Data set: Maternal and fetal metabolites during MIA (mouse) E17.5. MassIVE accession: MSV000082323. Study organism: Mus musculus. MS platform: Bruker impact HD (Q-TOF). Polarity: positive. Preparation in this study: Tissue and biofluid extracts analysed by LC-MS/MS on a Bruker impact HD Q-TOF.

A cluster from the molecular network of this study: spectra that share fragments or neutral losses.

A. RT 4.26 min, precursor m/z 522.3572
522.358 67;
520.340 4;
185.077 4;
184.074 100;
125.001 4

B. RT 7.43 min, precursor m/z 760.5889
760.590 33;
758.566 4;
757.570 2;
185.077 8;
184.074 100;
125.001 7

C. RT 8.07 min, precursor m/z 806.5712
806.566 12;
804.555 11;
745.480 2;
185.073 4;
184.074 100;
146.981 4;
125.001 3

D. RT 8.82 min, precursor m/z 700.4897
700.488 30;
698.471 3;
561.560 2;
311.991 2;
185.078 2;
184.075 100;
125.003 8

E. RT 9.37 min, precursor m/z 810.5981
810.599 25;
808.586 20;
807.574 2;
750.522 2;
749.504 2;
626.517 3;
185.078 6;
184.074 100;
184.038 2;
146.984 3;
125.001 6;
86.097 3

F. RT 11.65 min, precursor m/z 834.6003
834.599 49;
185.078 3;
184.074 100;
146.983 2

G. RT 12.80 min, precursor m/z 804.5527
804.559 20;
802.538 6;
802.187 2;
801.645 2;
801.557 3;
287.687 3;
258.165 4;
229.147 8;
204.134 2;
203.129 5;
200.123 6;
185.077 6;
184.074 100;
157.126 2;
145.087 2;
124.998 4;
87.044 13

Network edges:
C to E: +4.027, +H4
B to E: +50.009, +C4H2
C to F: +28.029, +C2H4
D to C: +106.081, +C8H10
A to B: +238.232, +C16H30O
G to F: +30.048, +C2H6

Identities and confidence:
E: C46H85NO8P+; most likely C46H84NO8P as [M+H]+. No structure assigned. Class: Glycerophospholipids. Estimated probability 0.94.
C: C46H81NO8P+; most likely C46H80NO8P as [M+H]+. No structure assigned. Class: Glycerophospholipids.
B: Level 3: PC 34:1 | C42H82NO8P | [M+H]+.
F: Lipid PC 40:6 (C48H84NO8P, [M+H]+); chains and positions are not fixed. Estimated probability 0.96.
D: Lipid: PC 30:3 (C38H70NO8P, [M+H]+).
A: Ion formula C26H53NO7P+; adduct and structure open. Class: Glycerophospholipids.
G: PC 38:7, C46H78NO8P, [M+H]+; phosphatidylcholine by its class-specific fragments.
